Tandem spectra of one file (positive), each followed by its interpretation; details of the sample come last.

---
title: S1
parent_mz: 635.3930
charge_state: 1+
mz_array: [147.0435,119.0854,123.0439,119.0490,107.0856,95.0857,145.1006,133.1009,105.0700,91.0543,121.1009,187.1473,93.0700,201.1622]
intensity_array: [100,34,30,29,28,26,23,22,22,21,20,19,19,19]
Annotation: Peaks explained: 147.0435 C9H7O2+, 119.0854 C9H11+. C39H55O7+; most likely C39H54O7 as [M+H]+. No structure assigned. (p = 0.98). Collision energy 27.5.

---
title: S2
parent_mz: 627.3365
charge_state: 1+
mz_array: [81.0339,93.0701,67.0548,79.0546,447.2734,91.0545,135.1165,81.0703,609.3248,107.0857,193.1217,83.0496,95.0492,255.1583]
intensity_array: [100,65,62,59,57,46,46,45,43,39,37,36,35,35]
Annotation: Peaks explained: 93.0701 C7H9+, 81.0339 C5H5O+, 79.0546 C6H7+, 67.0548 C5H7+. Ion formula C32H51O12+; adduct and structure open. (p = 0.93). Collision energy 27.5.

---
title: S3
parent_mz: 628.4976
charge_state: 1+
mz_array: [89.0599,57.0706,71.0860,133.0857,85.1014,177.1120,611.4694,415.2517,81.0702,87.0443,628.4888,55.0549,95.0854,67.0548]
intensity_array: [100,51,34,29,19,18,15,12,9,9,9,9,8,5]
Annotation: Main product ions: 89.0599 C4H9O2+, 57.0706 C4H9+. C32H70NO10+; most likely C32H66O10 as [M+NH4]+. No structure assigned. (p = 0.96). Collision energy 27.5.
Possible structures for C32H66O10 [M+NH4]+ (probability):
0.50 CCCCCCCCCCCCCCOCCOCCOCCOCCOCCOCCOCCOCCOCCO
0.50 other

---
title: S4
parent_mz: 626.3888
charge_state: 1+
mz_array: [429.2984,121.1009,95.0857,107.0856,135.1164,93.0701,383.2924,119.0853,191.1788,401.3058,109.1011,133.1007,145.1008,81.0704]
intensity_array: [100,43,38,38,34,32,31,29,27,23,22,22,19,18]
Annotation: C33H56NO10+; most likely C33H52O10 as [M+NH4]+. No structure assigned. (p = 0.91). Collision energy 27.5.

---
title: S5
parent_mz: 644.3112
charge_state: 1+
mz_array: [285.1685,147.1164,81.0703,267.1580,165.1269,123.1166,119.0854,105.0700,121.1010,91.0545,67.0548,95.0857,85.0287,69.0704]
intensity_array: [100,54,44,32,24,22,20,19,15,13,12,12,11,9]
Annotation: Fragment formulas: 285.1685 C15H25O5+, 267.1580 C15H23O4+, 165.1269 C11H17O+, 147.1164 C11H15+, 123.1166 C9H15+, 81.0703 C6H9+. C27H50NO16+; most likely C27H46O16 as [M+NH4]+. No structure assigned. (p = 0.98). Collision energy 27.5.

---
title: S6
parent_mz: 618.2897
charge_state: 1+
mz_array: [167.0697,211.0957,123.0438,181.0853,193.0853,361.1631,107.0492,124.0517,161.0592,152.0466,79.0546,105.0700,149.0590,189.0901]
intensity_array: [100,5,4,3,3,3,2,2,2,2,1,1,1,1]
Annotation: Fragment formulas: 211.0957 C11H15O4+, 167.0697 C9H11O3+. C32H44NO11+; most likely C32H40O11 as [M+NH4]+. No structure assigned. (p = 0.96). Collision energy 27.5.

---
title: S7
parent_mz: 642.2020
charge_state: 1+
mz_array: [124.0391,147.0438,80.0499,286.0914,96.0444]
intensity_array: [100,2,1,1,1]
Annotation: Level 4: C28H36NO16+. Collision energy 27.5.

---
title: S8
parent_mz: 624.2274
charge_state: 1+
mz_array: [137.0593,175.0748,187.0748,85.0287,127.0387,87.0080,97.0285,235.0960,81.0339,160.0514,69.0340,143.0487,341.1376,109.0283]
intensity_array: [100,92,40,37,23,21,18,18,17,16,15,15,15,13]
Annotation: C29H38NO14+; most likely C29H34O14 as [M+NH4]+. No structure assigned. Class: Lignan glycosides. (p = 0.97). Collision energy 27.5.
Possible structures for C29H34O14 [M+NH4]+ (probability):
0.15 COc1cc(C2OCC3C(c4ccc(OC5OC(COC(=O)CC(=O)O)C(O)C(O)C5O)c(OC)c4)OCC23)ccc1O (in silico)
0.85 other

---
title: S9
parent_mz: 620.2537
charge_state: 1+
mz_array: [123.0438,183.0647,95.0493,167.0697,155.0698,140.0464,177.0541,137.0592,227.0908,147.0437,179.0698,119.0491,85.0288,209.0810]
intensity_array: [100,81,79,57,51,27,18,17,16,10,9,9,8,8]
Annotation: C27H42NO15+; most likely C27H38O15 as [M+NH4]+. No structure assigned. (p = 0.95). Collision energy 27.5.
Possible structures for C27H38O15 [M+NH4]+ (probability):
0.09 COc1cc(C(O)C(CO)Oc2c(OC)cc(C(O)C(O)CO)cc2OC)ccc1OC1OC(CO)C(O)C(O)C1O (in silico)
0.05 COc1cc(C(OC2OC(CO)C(O)C(O)C2O)C(CO)Oc2c(OC)cc(C(O)C(O)CO)cc2OC)ccc1O (in silico)
0.86 other

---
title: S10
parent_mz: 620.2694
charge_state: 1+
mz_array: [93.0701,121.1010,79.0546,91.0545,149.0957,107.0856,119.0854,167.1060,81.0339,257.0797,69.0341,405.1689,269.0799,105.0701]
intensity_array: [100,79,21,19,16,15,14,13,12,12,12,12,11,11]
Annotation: Peaks explained: 121.1010 C9H13+, 93.0701 C7H9+. C31H42NO12+; most likely C31H38O12 as [M+NH4]+. No structure assigned. (p = 0.97). Collision energy 27.5.

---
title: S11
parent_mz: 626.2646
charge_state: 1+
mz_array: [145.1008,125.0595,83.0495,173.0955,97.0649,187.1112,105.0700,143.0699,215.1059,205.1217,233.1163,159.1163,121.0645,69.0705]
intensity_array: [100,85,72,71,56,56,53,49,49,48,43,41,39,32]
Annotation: Fragments: 187.1112 C13H15O+, 173.0955 C12H13O+, 145.1008 C11H13+, 125.0595 C7H9O2+, 97.0649 C6H9O+, 83.0495 C5H7O+. Ion formula probably C26H44NO16+. (p = 0.71). Collision energy 27.5.

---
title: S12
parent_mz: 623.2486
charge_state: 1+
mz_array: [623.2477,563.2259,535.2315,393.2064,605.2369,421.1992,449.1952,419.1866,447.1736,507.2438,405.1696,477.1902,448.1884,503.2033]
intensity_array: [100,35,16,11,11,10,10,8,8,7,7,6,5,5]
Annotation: Assigned ions: 605.2369 C32H37ClF3N2O4+, 563.2259 C30H35ClF3N2O3+. Level 4: C32H38ClF3N2O5 | [M+H]+. Collision energy 27.5.

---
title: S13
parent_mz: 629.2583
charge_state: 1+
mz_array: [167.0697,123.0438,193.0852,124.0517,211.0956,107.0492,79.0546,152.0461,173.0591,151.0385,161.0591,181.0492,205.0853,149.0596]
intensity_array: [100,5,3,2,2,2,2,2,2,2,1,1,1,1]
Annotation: Main product ions: 167.0697 C9H11O3+, 123.0438 C7H7O2+. Ion formula C33H41O12+; adduct and structure open. (p = 0.99). Collision energy 27.5.

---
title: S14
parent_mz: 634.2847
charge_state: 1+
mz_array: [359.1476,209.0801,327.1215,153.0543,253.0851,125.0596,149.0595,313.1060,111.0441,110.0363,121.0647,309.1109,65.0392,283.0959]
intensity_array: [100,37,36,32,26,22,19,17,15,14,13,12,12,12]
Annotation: Peaks explained: 359.1476 C20H23O6+, 327.1215 C19H19O5+, 253.0851 C16H13O3+, 209.0801 C11H13O4+, 153.0543 C8H9O3+, 125.0596 C7H9O2+. C32H44NO12+; most likely C32H40O12 as [M+NH4]+. No structure assigned. (p = 0.99). Collision energy 27.5.
Possible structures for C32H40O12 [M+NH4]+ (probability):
0.15 COc1cc(C(O)C(CO)Oc2c(OC)cc(C3Oc4c(OC)cc(CCCO)cc4C3CO)cc2OC)cc(OC)c1O (in silico)
0.85 other

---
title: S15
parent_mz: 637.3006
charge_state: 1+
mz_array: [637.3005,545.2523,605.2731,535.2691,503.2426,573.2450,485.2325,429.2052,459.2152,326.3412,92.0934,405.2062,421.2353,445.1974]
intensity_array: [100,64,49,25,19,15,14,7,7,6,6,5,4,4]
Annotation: Peaks explained: 605.2731 C36H37N4O5+, 535.2691 C33H35N4O3+, 459.2152 C29H31O5+, 429.2052 C28H29O4+. C37H41N4O6+; most likely C37H40N4O6 as [M+H]+. No structure assigned. Class: Tetrapyrroles and derivatives. (p = 0.94). Collision energy 27.5.
Possible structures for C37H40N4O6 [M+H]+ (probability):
0.23 C=Cc1c(C)c2cc3[nH]c(cc4nc(c(CC(=O)OC)c5nc(cc1[nH]2)C(C)=C5C(=O)OC)C(CCC(=O)OC)C4C)c(C)c3C=C
0.77 other

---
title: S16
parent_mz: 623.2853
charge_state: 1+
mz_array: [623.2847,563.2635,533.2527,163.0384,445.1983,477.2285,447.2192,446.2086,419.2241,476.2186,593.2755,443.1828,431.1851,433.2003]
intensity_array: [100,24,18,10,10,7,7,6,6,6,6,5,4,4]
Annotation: Main product ions: 563.2635 C34H35N4O4+, 533.2527 C33H33N4O3+, 477.2285 C30H29N4O2+, 163.0384 C9H7O3+. C36H39N4O6+; most likely C36H38N4O6 as [M+H]+. No structure assigned. (p = 0.92). Collision energy 27.5.

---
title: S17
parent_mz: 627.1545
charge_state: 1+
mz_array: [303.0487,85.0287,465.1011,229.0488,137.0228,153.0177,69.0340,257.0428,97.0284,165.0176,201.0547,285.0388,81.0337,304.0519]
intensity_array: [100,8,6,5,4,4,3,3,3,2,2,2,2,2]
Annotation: Assigned ions: 303.0487 C15H11O7+, 85.0287 C4H5O2+. [M+H]+ of C27H30O17: Quercetin 3-O-sophoroside, O=c1c(OC2OC(CO)C(O)C(O)C2OC2OC(CO)C(O)C(O)C2O)c(-c2ccc(O)c(O)c2)oc2cc(O)cc(O)c12, or an isomer much like it. Class: Flavonoids. (p = 0.96). Collision energy 27.5.
Possible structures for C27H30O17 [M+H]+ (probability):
0.24 q-Gal-glu, O=c1c(OC2OC(CO)C(O)C(O)C2O)c(-c2ccc(O)c(O)c2)oc2cc(OC3OC(CO)C(O)C(O)C3O)cc(O)c12
0.07 Quercetin 3-gentiobioside, O=c1c(OC2OC(COC3OC(CO)C(O)C(O)C3O)C(O)C(O)C2O)c(-c2ccc(O)c(O)c2)oc2cc(O)cc(O)c12
0.07 Quercetin 3-O-sophoroside, O=c1c(OC2OC(CO)C(O)C(O)C2OC2OC(CO)C(O)C(O)C2O)c(-c2ccc(O)c(O)c2)oc2cc(O)cc(O)c12
0.04 Quercetin-3,4'-O-di-beta-glucoside, O=c1c(OC2OC(CO)C(O)C(O)C2O)c(-c2ccc(OC3OC(CO)C(O)C(O)C3O)c(O)c2)oc2cc(O)cc(O)c12
0.04 Quercetin 3-beta-laminaribioside, O=c1c(OC2OC(CO)C(O)C(OC3OC(CO)C(O)C(O)C3O)C2O)c(-c2ccc(O)c(O)c2)oc2cc(O)cc(O)c12
0.54 other

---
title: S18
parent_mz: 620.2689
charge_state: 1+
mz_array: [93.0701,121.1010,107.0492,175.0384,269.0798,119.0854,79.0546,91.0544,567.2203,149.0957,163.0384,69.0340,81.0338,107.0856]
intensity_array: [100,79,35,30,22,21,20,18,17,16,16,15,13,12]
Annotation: Assigned ions: 269.0798 C16H13O4+, 175.0384 C10H7O3+, 121.1010 C9H13+, 119.0854 C9H11+, 107.0492 C7H7O+, 93.0701 C7H9+. C31H42NO12+; most likely C31H38O12 as [M+NH4]+. No structure assigned. (p = 0.96). Collision energy 27.5.

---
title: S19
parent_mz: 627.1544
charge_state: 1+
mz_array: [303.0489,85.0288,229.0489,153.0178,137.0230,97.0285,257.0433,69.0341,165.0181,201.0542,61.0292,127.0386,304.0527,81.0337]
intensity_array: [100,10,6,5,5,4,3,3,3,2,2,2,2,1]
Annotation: Assigned ions: 303.0489 C15H11O7+, 229.0489 C13H9O4+, 153.0178 C7H5O4+, 137.0230 C7H5O3+, 97.0285 C5H5O2+, 85.0288 C4H5O2+. [M+H]+ of C27H30O17: Quercetin 3-O-sophoroside, O=c1c(OC2OC(CO)C(O)C(O)C2OC2OC(CO)C(O)C(O)C2O)c(-c2ccc(O)c(O)c2)oc2cc(O)cc(O)c12, or an isomer much like it. Class: Flavonoids. (p = 0.96). Collision energy 27.5.
Possible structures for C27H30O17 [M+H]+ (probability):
0.24 q-Gal-glu, O=c1c(OC2OC(CO)C(O)C(O)C2O)c(-c2ccc(O)c(O)c2)oc2cc(OC3OC(CO)C(O)C(O)C3O)cc(O)c12
0.07 Quercetin 3-gentiobioside, O=c1c(OC2OC(COC3OC(CO)C(O)C(O)C3O)C(O)C(O)C2O)c(-c2ccc(O)c(O)c2)oc2cc(O)cc(O)c12
0.07 Quercetin 3-O-sophoroside, O=c1c(OC2OC(CO)C(O)C(O)C2OC2OC(CO)C(O)C(O)C2O)c(-c2ccc(O)c(O)c2)oc2cc(O)cc(O)c12
0.04 Quercetin-3,4'-O-di-beta-glucoside, O=c1c(OC2OC(CO)C(O)C(O)C2O)c(-c2ccc(OC3OC(CO)C(O)C(O)C3O)c(O)c2)oc2cc(O)cc(O)c12
0.04 Quercetin 3-beta-laminaribioside, O=c1c(OC2OC(CO)C(O)C(OC3OC(CO)C(O)C(O)C3O)C2O)c(-c2ccc(O)c(O)c2)oc2cc(O)cc(O)c12
0.54 other

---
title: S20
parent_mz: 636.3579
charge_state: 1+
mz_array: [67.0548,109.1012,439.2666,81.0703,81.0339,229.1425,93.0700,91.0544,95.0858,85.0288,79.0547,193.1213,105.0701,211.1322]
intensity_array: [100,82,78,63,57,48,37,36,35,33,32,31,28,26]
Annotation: Assigned ions: 109.1012 C8H13+, 67.0548 C5H7+. C30H54NO13+; most likely C30H50O13 as [M+NH4]+. No structure assigned. (p = 0.98). Collision energy 27.5.

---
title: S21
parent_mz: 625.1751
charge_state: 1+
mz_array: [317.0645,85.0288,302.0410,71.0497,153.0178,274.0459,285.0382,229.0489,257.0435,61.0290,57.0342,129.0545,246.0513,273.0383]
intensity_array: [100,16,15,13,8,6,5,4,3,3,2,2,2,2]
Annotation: Fragments: 317.0645 C16H13O7+, 85.0288 C4H5O2+, 71.0497 C4H7O+. Ion formula C28H33O16+; adduct and structure open. Class: Flavonoids. (p = 1.00). Collision energy 27.5.

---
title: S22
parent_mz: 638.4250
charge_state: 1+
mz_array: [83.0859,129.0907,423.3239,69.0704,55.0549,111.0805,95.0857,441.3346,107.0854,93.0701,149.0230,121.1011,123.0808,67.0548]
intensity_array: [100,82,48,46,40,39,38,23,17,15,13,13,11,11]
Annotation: Fragment formulas: 129.0907 C7H13O2+, 111.0805 C7H11O+, 95.0857 C7H11+, 83.0859 C6H11+, 69.0704 C5H9+, 55.0549 C4H7+. C35H60NO9+; most likely C35H56O9 as [M+NH4]+. No structure assigned. (p = 0.95). Collision energy 27.5.

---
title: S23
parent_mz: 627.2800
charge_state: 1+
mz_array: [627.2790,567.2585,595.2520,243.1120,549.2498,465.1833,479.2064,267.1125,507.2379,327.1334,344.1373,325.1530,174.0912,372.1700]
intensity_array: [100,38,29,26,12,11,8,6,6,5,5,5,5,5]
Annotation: C35H39N4O7+; most likely C35H38N4O7 as [M+H]+. No structure assigned. Class: Tetrapyrroles and derivatives. (p = 0.97). Collision energy 27.5.
Possible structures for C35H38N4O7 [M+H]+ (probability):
0.11 C=CC1=C(C)C(=CC2=NC(=C3c4[nH]c(Cc5[nH]c(C=O)c(C)c5CC)c(C)c4C(=O)C3C(=O)OC)C(CCC(=O)O)C2C)NC1=O
0.89 other

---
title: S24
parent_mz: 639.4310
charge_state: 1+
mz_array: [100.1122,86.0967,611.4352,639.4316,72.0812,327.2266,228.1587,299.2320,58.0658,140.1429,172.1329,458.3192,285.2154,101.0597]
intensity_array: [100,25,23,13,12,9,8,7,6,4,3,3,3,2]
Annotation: Fragments: 611.4352 C32H59N4O7+, 100.1122 C6H14N+, 86.0967 C5H12N+, 72.0812 C4H10N+. C33H59N4O8+; most likely C33H58N4O8 as [M+H]+. No structure assigned. (p = 0.99). Collision energy 27.5.
Possible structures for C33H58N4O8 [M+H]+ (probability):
0.30 Sporidesmolide-I, CC(C)CC1N=C(O)C(C(C)C)N=C(O)C(C(C)C)OC(=O)C(CC(C)C)N(C)C(=O)C(C(C)C)N=C(O)C(C(C)C)OC1=O
0.15 CC(C)CC1NC(=O)C(C(C)C)NC(=O)CC(C)COC(=O)C(CC(C)C)N(C)C(=O)C(C(C)C)NC(=O)C(C(C)C)OC1=O
0.55 other

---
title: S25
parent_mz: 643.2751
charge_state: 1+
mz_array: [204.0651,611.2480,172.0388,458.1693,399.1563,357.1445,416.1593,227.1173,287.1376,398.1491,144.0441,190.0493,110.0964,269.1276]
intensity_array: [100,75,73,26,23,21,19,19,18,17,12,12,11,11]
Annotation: The precursor loses CH4O (methanol) to 611.2480. Formula C35H38N4O8, ion [M+H]+. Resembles Ep-PxB-6 (C=CC1=C(C)C(=Cc2[nH]c(C3c4[nH]c(Cc5[nH]c(C=O)c(C)c5CCO)c(C)c4C(=O)C3C(=O)OC)c(CCC(=O)O)c2C)NC1=O) but not peak for peak; possibly an isomer. Collision energy 27.5.

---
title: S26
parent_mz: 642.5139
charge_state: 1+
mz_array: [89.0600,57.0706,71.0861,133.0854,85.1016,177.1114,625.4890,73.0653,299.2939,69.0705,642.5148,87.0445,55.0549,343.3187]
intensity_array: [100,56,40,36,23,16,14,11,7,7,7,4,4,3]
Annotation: Assigned ions: 177.1114 C8H17O4+, 133.0854 C6H13O3+, 89.0600 C4H9O2+, 85.1016 C6H13+, 71.0861 C5H11+, 57.0706 C4H9+. C33H72NO10+; most likely C33H68O10 as [M+NH4]+. No structure assigned. (p = 0.96). Collision energy 27.5.
Possible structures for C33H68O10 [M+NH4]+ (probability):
0.30 CCCCCCCCCCCCCCCOCCOCCOCCOCCOCCOCCOCCOCCOCCO
0.70 other

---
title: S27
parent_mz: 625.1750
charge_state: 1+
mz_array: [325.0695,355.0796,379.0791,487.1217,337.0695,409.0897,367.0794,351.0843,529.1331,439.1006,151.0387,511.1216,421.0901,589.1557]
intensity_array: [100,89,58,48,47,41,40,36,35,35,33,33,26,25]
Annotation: Main product ions: 355.0796 C19H15O7+, 325.0695 C18H13O6+. Ion formula C28H33O16+; adduct and structure open. (p = 1.00). Collision energy 27.5.

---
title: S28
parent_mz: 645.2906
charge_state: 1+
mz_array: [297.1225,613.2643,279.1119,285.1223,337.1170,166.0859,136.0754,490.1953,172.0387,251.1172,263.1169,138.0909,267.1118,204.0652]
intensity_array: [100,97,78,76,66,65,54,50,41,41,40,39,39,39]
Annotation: Peaks explained: 613.2643 C34H37N4O7+, 297.1225 C17H17N2O3+, 279.1119 C17H15N2O2+. C35H41N4O8+; most likely C35H40N4O8 as [M+H]+. No structure assigned. Class: Tetrapyrroles and derivatives. (p = 0.95). Collision energy 27.5.
Possible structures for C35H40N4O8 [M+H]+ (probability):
0.30 C=CC1=C(C)C(Cc2[nH]c(C3c4[nH]c(Cc5[nH]c(C=O)c(C)c5CCO)c(C)c4C(=O)C3C(=O)OC)c(CCC(=O)O)c2C)NC1=O
0.70 other

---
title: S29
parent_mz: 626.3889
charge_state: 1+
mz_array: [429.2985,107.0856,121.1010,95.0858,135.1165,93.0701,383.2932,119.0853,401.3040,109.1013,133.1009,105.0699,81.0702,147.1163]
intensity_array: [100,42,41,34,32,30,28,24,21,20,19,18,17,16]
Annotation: Fragments: 429.2985 C27H41O4+, 121.1010 C9H13+, 107.0856 C8H11+. C33H56NO10+; most likely C33H52O10 as [M+NH4]+. No structure assigned. (p = 0.91). Collision energy 27.5.

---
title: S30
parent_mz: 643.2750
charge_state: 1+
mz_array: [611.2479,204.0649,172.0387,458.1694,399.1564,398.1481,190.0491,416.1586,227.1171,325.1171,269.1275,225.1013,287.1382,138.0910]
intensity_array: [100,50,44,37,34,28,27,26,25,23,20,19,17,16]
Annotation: Losses: CH4O (methanol) to 611.2479. Formula C35H38N4O8, ion [M+H]+. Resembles Ep-PxB-6 (C=CC1=C(C)C(=Cc2[nH]c(C3c4[nH]c(Cc5[nH]c(C=O)c(C)c5CCO)c(C)c4C(=O)C3C(=O)OC)c(CCC(=O)O)c2C)NC1=O) but not peak for peak; possibly an isomer. Collision energy 27.5.

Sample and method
Organism listed for the study: Nerium oleander
Acquired on: Q Exactive
Study: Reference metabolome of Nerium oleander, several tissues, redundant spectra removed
